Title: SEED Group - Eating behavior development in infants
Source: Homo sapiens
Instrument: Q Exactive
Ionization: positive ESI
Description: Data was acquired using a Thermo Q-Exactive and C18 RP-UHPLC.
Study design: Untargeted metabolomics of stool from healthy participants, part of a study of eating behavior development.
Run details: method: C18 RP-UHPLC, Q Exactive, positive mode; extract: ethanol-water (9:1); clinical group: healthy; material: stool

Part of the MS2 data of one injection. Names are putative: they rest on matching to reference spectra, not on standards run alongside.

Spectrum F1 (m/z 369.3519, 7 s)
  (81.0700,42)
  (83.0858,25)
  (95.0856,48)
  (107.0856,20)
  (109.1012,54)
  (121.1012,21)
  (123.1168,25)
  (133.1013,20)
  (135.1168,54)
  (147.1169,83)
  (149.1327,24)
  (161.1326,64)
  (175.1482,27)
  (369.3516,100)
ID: Ion formula C27H45+; adduct and structure open. Likely class: Steroids and steroid derivatives.
Annotated peaks: m/z 369.3516 precursor; m/z 175.1482 C13H19+; m/z 161.1326 C12H17+; m/z 149.1327 C11H17+; m/z 147.1169 C11H15+; m/z 135.1168 C10H15+; m/z 123.1168 C9H15+; m/z 121.1012 C9H13+; m/z 109.1012 C8H13+; m/z 107.0856 C8H11+; m/z 95.0856 C7H11+; m/z 83.0858 C6H11+; m/z 81.0700 C6H9+

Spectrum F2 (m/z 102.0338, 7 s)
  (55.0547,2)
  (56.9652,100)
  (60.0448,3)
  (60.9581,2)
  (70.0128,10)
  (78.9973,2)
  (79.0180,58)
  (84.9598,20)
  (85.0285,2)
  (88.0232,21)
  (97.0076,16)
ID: No annotation.

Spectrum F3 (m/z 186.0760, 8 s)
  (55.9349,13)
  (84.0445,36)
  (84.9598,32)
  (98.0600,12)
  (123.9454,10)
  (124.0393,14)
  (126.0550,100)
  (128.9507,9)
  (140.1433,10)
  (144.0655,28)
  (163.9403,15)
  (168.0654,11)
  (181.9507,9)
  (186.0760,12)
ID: Ion formula C8H12NO4+; adduct and structure open.
Chance of each structure for C8H13NO5 [M+H-H2O]+: CC(=O)NC1C2OCC(O2)C(O)C1O, p=0.17; other, p=0.83
Annotated peaks: m/z 186.0760 precursor; m/z 168.0654 C8H10NO3+; m/z 144.0655 C6H10NO3+; m/z 126.0550 C6H8NO2+; m/z 124.0393 C6H6NO2+; m/z 98.0600 C5H8NO+; m/z 84.0445 C4H6NO+

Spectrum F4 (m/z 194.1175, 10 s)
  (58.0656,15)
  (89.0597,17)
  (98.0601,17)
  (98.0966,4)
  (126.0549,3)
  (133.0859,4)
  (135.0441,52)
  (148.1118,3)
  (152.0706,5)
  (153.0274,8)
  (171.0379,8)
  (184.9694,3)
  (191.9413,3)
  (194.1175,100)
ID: Ion formula C11H16NO2+; adduct and structure open.
Chance of each structure for C11H16NO2 [M]+: C[N+](C)(C)CC(=O)c1ccc(O)cc1 (in silico), p=0.06; (4-carboxyphenyl)methyl-trimethylazanium, C[N+](C)(C)Cc1ccc(C(=O)O)cc1, p=0.04; other, p=0.90
Annotated peaks: m/z 194.1175 precursor; m/z 152.0706 C8H10NO2+; m/z 148.1118 C10H14N+; m/z 135.0441 C8H7O2+; m/z 126.0549 C6H8NO2+; m/z 98.0966 C6H12N+; m/z 98.0601 C5H8NO+; m/z 58.0656 C3H8N+

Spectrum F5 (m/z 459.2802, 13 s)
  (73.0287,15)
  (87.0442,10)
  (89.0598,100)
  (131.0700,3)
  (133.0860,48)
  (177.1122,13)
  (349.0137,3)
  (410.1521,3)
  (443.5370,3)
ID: [M+H]+ of C20H42O11: decaethylene glycol, OCCOCCOCCOCCOCCOCCOCCOCCOCCOCCO. Likely class: Organooxygen compounds.
Chance of each structure for C20H42O11 [M+H]+: decaethylene glycol, OCCOCCOCCOCCOCCOCCOCCOCCOCCOCCO, p=0.92; other, p=0.08
Annotated peaks: m/z 177.1122 C8H17O4+; m/z 89.0598 C4H9O2+; m/z 87.0442 C4H7O2+; m/z 73.0287 C3H5O2+

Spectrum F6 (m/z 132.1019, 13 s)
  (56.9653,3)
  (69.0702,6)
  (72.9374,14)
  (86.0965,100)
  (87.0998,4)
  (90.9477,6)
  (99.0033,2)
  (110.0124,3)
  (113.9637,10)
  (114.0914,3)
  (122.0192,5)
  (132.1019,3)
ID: Likely formula C6H13NO2 ([M+H]+, ion C6H14NO2+). Likely class: Carboxylic acids and derivatives.
Chance of each structure for C6H13NO2 [M+H]+: Leucine, CC(C)CC(N)C(=O)O, p=0.26; Isoleucine, CCC(C)C(N)C(=O)O, p=0.12; Norleucine, CCCCC(N)C(=O)O, p=0.05; other, p=0.57
Annotated peaks: m/z 132.1019 precursor; m/z 86.0965 C5H12N+; m/z 69.0702 C5H9+

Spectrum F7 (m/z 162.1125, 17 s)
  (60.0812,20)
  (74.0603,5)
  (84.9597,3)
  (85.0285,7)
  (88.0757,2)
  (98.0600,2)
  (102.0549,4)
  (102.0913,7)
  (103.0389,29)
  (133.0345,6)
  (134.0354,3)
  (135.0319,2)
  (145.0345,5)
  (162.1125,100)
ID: Ion formula C7H16NO3+; adduct and structure open. Likely class: Organonitrogen compounds.
Annotated peaks: m/z 162.1125 precursor; m/z 103.0389 C4H7O3+; m/z 102.0913 C5H12NO+; m/z 102.0549 C4H8NO2+; m/z 98.0600 C5H8NO+; m/z 88.0757 C4H10NO+; m/z 85.0285 C4H5O2+; m/z 74.0603 C3H8NO+; m/z 60.0812 C3H10N+

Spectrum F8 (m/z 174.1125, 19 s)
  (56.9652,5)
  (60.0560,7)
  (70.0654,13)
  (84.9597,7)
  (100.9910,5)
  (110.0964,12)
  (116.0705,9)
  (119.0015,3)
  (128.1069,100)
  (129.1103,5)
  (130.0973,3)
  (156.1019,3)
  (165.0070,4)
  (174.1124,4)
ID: Likely formula C8H15NO3 ([M+H]+, ion C8H16NO3+). Likely class: Carboxylic acids and derivatives.
Chance of each structure for C8H15NO3 [M+H]+: 3-methyl-2-(2-oxopropylamino)butanoic acid, CC(=O)CNC(C(=O)O)C(C)C, p=0.18; other, p=0.82
Annotated peaks: m/z 174.1124 precursor; m/z 128.1069 C7H14NO+; m/z 116.0705 C5H10NO2+; m/z 110.0964 C7H12N+; m/z 70.0654 C4H8N+

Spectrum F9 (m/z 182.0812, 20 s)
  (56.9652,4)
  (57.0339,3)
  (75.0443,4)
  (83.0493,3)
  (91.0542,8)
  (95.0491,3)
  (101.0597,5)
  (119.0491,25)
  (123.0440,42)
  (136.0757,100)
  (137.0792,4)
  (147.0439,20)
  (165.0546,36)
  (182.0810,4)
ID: Tyrosine, C9H11NO3, [M+H]+, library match (level 2). SMILES NC(Cc1ccc(O)cc1)C(=O)O Regioisomers cannot be ruled out by MS2. Belongs to Organic acids and derivatives > Carboxylic acids and derivatives.
Annotated peaks: m/z 182.0810 precursor; m/z 165.0546 C9H9O3+; m/z 147.0439 C9H7O2+; m/z 136.0757 C8H10NO+; m/z 123.0440 C7H7O2+; m/z 119.0491 C8H7O+; m/z 95.0491 C6H7O+; m/z 91.0542 C7H7+

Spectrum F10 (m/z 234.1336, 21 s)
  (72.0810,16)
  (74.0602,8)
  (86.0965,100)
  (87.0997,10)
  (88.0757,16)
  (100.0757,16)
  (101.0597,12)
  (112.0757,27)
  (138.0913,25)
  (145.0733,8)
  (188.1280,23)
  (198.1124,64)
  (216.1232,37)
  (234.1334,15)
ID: Likely formula C10H19NO5 ([M+H]+, ion C10H20NO5+).
Annotated peaks: m/z 234.1334 precursor; m/z 216.1232 C10H18NO4+; m/z 198.1124 C10H16NO3+; m/z 188.1280 C9H18NO3+; m/z 138.0913 C8H12NO+; m/z 112.0757 C6H10NO+; m/z 101.0597 C5H9O2+; m/z 100.0757 C5H10NO+; m/z 88.0757 C4H10NO+; m/z 86.0965 C5H12N+; m/z 74.0602 C3H8NO+; m/z 72.0810 C4H10N+

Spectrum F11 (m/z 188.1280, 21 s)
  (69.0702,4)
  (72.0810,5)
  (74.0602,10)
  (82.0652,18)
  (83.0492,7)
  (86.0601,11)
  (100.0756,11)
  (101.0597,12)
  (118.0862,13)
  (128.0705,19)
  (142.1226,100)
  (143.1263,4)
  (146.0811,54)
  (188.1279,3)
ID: Ion formula C9H18NO3+; adduct and structure open. Likely class: Carboxylic acids and derivatives.
Annotated peaks: m/z 188.1279 precursor; m/z 146.0811 C6H12NO3+; m/z 142.1226 C8H16NO+; m/z 128.0705 C6H10NO2+; m/z 118.0862 C5H12NO2+; m/z 101.0597 C5H9O2+; m/z 100.0756 C5H10NO+; m/z 86.0601 C4H8NO+; m/z 83.0492 C5H7O+; m/z 82.0652 C5H8N+; m/z 74.0602 C3H8NO+; m/z 72.0810 C4H10N+

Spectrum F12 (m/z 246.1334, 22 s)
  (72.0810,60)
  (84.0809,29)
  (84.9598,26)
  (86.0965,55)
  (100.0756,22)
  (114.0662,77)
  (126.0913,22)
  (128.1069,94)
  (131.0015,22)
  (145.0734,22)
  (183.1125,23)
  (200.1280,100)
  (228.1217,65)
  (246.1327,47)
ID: Ion formula C11H20NO5+; adduct and structure open. Likely class: Carboxylic acids and derivatives.
Annotated peaks: m/z 246.1327 precursor; m/z 200.1280 C10H18NO3+; m/z 128.1069 C7H14NO+; m/z 126.0913 C7H12NO+; m/z 100.0756 C5H10NO+; m/z 86.0965 C5H12N+; m/z 84.0809 C5H10N+; m/z 72.0810 C4H10N+

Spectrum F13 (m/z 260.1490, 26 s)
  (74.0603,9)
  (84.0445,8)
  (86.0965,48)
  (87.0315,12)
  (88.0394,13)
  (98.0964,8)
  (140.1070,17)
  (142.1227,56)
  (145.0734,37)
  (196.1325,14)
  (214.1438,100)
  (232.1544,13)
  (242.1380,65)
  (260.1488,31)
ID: Ion formula C12H22NO5+; adduct and structure open. Likely class: Carboxylic acids and derivatives.
Annotated peaks: m/z 260.1488 precursor; m/z 242.1380 C12H20NO4+; m/z 232.1544 C11H22NO4+; m/z 214.1438 C11H20NO3+; m/z 196.1325 C11H18NO2+; m/z 142.1227 C8H16NO+; m/z 140.1070 C8H14NO+; m/z 98.0964 C6H12N+; m/z 88.0394 C3H6NO2+; m/z 86.0965 C5H12N+; m/z 84.0445 C4H6NO+; m/z 74.0603 C3H8NO+

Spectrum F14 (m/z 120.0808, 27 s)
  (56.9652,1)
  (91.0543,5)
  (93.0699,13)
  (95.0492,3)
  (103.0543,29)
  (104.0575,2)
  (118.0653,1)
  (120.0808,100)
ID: Ion formula C8H10N+; adduct and structure open.
Annotated peaks: m/z 120.0808 precursor; m/z 103.0543 C8H7+; m/z 93.0699 C7H9+; m/z 91.0543 C7H7+

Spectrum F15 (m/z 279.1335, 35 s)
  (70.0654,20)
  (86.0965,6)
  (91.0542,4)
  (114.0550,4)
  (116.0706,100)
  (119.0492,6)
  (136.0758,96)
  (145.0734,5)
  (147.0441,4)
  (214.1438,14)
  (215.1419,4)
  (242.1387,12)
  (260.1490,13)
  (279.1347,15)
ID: [M+H]+ of C14H18N2O4. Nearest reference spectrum tyrosyl-proline, c1cc(CC(N)C(=O)N2CCCC2C(=O)O)ccc1O; the fit is partial, so an isomer is as likely.
Annotated peaks: m/z 279.1347 precursor; m/z 147.0441 C9H7O2+; m/z 136.0758 C8H10NO+; m/z 119.0492 C8H7O+; m/z 116.0706 C5H10NO2+; m/z 114.0550 C5H8NO2+; m/z 91.0542 C7H7+; m/z 86.0965 C5H12N+; m/z 70.0654 C4H8N+

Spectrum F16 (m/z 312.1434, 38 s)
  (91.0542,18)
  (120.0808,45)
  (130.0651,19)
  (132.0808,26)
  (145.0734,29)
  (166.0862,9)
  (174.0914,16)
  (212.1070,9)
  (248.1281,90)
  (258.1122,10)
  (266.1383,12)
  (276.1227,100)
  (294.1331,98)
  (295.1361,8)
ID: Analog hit: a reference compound | O=CC(NC(Cc1ccccc1)C(=O)O)C(O)C(O)C(O)CO | [M+H]+ | delta -15.9949 | -O. So [M+H]+ of C15H21NO6. The scaffold is a hypothesis.
Annotated peaks: m/z 294.1331 C15H20NO5+; m/z 276.1227 C15H18NO4+; m/z 266.1383 C14H20NO4+; m/z 258.1122 C15H16NO3+; m/z 248.1281 C14H18NO3+; m/z 212.1070 C14H14NO+; m/z 174.0914 C11H12NO+; m/z 166.0862 C9H12NO2+; m/z 132.0808 C9H10N+; m/z 130.0651 C9H8N+; m/z 120.0808 C8H10N+; m/z 91.0542 C7H7+

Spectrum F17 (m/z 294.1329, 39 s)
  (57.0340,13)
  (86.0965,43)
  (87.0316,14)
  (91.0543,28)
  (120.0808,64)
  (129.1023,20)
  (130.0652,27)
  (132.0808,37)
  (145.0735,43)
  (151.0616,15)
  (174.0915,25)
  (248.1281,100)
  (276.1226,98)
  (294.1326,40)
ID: Ion formula C15H20NO5+; adduct and structure open.
Annotated peaks: m/z 294.1326 precursor; m/z 276.1226 C15H18NO4+; m/z 248.1281 C14H18NO3+; m/z 174.0915 C11H12NO+; m/z 132.0808 C9H10N+; m/z 130.0652 C9H8N+; m/z 120.0808 C8H10N+; m/z 91.0543 C7H7+; m/z 86.0965 C5H12N+; m/z 57.0340 C3H5O+

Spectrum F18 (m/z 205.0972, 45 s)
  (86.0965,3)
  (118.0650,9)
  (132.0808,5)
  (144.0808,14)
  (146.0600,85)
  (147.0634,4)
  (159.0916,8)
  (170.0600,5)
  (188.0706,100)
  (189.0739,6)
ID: [M+H]+ of Tryptophan (C11H12N2O2); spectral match. c12ccccc1c(CC(N)C(=O)O)c[nH]2 The isomer O=C(O)CNCc1c[nH]c2ccccc12 fits about as well.
Annotated peaks: m/z 188.0706 C11H10NO2+; m/z 170.0600 C11H8NO+; m/z 159.0916 C10H11N2+; m/z 146.0600 C9H8NO+; m/z 144.0808 C10H10N+; m/z 132.0808 C9H10N+; m/z 118.0650 C8H8N+

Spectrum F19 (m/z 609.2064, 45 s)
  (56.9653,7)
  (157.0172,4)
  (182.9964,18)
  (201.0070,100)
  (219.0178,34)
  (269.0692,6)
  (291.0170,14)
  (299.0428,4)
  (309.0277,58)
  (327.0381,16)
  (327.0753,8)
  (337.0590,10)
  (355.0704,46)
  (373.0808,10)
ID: No annotation.

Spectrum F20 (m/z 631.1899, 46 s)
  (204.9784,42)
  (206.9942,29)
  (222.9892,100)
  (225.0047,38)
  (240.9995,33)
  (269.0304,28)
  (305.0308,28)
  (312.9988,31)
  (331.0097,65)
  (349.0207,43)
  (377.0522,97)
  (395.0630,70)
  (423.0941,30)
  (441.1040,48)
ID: Unassigned.

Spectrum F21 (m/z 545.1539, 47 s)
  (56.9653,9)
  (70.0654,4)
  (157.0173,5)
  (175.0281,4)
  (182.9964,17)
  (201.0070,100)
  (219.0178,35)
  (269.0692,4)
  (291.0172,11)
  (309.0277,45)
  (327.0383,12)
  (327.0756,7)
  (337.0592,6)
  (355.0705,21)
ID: Unassigned.

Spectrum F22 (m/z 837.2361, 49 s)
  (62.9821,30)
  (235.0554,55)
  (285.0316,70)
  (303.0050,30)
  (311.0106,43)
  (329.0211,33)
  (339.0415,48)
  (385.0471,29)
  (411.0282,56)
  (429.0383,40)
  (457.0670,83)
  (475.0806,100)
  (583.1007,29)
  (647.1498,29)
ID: Unassigned.

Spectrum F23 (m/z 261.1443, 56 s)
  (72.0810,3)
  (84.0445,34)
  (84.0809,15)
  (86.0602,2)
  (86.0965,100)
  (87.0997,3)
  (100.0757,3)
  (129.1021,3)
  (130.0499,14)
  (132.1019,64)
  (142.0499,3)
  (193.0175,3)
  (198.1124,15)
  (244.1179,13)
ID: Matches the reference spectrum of gamma-Glutamylleucine. Formula C11H20N2O5, ion [M+H]+, structure CC(C)CC(NC(=O)CCC(N)C(=O)O)C(=O)O. Isomers are not excluded. Class: Organic acids and derivatives / Carboxylic acids and derivatives.
Annotated peaks: m/z 244.1179 C11H18NO5+; m/z 198.1124 C10H16NO3+; m/z 142.0499 C6H8NO3+; m/z 132.1019 C6H14NO2+; m/z 130.0499 C5H8NO3+; m/z 86.0965 C5H12N+; m/z 86.0602 C4H8NO+; m/z 84.0445 C4H6NO+

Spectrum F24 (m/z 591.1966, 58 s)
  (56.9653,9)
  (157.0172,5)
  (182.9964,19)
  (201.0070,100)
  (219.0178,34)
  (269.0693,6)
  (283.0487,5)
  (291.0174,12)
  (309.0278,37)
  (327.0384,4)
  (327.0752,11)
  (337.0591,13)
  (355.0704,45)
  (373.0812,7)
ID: Unknown.

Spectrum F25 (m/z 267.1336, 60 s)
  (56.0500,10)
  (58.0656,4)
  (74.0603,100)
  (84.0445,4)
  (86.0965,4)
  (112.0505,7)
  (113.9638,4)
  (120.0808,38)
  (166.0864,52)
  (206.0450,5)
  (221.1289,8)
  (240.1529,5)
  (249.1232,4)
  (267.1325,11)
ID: C13H18N2O4, seen as [M+H]+. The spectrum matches H-Thr-Phe-OH, CC(O)C(N)C(=O)NC(Cc1ccccc1)C(=O)O (MSI level 2). (Organic acids and derivatives > Carboxylic acids and derivatives).
Annotated peaks: m/z 267.1325 precursor; m/z 249.1232 C13H17N2O3+; m/z 221.1289 C12H17N2O2+; m/z 166.0864 C9H12NO2+; m/z 120.0808 C8H10N+ phenylalanine immonium; m/z 86.0965 C5H12N+; m/z 84.0445 C4H6NO+; m/z 74.0603 C3H8NO+; m/z 58.0656 C3H8N+; m/z 56.0500 C3H6N+

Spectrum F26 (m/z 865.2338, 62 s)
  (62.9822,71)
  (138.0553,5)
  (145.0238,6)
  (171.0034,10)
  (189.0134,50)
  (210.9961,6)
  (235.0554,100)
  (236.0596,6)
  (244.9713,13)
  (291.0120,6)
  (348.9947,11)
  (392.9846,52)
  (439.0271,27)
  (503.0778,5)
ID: Unassigned.

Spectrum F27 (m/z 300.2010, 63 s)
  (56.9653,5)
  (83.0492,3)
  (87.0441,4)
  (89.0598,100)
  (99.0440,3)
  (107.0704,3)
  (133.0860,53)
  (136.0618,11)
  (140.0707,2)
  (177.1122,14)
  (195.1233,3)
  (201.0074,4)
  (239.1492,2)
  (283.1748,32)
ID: [M+NH4]+ of C12H26O7: Hexaethylene glycol, OCCOCCOCCOCCOCCOCCO. Likely class: Organooxygen compounds.
Chance of each structure for C12H26O7 [M+NH4]+: Hexaethylene glycol, OCCOCCOCCOCCOCCOCCO, p=0.92; other, p=0.08
Annotated peaks: m/z 283.1748 C12H27O7+; m/z 89.0598 C4H9O2+; m/z 87.0441 C4H7O2+

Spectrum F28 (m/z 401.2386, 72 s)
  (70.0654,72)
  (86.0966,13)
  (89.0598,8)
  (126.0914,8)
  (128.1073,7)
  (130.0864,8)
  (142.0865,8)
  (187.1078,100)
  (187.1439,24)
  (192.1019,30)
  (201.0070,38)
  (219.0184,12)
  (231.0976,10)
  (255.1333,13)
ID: Likely formula C18H32N4O6 ([M+H]+, ion C18H33N4O6+).
Annotated peaks: m/z 255.1333 C12H19N2O4+; m/z 231.0976 C9H15N2O5+; m/z 192.1019 C11H14NO2+; m/z 187.1439 C9H19N2O2+; m/z 187.1078 C8H15N2O3+; m/z 142.0865 C7H12NO2+; m/z 130.0864 C6H12NO2+; m/z 128.1073 C7H14NO+; m/z 126.0914 C7H12NO+; m/z 89.0598 C4H9O2+; m/z 86.0966 C5H12N+; m/z 70.0654 C4H8N+

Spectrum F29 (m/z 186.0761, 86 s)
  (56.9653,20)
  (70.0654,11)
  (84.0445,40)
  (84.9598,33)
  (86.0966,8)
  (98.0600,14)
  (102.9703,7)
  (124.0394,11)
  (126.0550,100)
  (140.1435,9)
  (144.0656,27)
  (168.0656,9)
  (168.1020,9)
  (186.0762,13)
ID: Ion formula C8H12NO4+; adduct and structure open.
Chance of each structure for C8H13NO5 [M+H-H2O]+: CC(=O)NC1C2OCC(O2)C(O)C1O, p=0.16; other, p=0.84
Annotated peaks: m/z 186.0762 precursor; m/z 168.0656 C8H10NO3+; m/z 144.0656 C6H10NO3+; m/z 126.0550 C6H8NO2+; m/z 124.0394 C6H6NO2+; m/z 98.0600 C5H8NO+; m/z 86.0966 C5H12N+; m/z 84.0445 C4H6NO+; m/z 70.0654 C4H8N+

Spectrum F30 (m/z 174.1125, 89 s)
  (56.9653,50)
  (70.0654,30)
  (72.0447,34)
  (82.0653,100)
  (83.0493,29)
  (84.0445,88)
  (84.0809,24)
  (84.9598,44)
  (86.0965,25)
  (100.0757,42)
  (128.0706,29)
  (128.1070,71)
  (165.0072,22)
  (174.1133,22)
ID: Ion formula C8H16NO3+; adduct and structure open.
Annotated peaks: m/z 174.1133 precursor; m/z 128.1070 C7H14NO+; m/z 128.0706 C6H10NO2+; m/z 100.0757 C5H10NO+; m/z 86.0965 C5H12N+; m/z 84.0809 C5H10N+; m/z 84.0445 C4H6NO+; m/z 83.0493 C5H7O+; m/z 82.0653 C5H8N+; m/z 72.0447 C3H6NO+; m/z 70.0654 C4H8N+

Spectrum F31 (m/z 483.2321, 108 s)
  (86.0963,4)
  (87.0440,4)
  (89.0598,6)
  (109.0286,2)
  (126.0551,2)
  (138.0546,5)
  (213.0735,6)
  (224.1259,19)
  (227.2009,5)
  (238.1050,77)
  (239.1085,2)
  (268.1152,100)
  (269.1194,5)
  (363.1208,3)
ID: Not annotated.

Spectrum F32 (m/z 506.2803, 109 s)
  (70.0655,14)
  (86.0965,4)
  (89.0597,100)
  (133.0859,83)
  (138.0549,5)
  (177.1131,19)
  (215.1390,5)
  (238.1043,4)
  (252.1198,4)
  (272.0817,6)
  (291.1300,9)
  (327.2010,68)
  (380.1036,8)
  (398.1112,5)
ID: Likely formula C20H40O13 ([M+NH4]+, ion C20H44NO13+). Likely class: Organooxygen compounds.
Chance of each structure for C20H40O13 [M+NH4]+: OCCOCCOCCOCCOCCOCCOCCOC1OC(CO)C(O)C(O)C1O (in silico), p=0.20; other, p=0.80
Annotated peaks: m/z 327.2010 C14H31O8+; m/z 177.1131 C8H17O4+; m/z 89.0597 C4H9O2+

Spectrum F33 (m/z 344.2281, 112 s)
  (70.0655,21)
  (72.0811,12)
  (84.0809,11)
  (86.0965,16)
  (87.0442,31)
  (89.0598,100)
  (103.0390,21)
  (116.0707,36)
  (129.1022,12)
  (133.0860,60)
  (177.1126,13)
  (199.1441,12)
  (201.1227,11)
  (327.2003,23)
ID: Ion formula C14H34NO8+; adduct and structure open.
Annotated peaks: m/z 327.2003 C14H31O8+; m/z 177.1126 C8H17O4+; m/z 103.0390 C4H7O3+; m/z 89.0598 C4H9O2+; m/z 87.0442 C4H7O2+
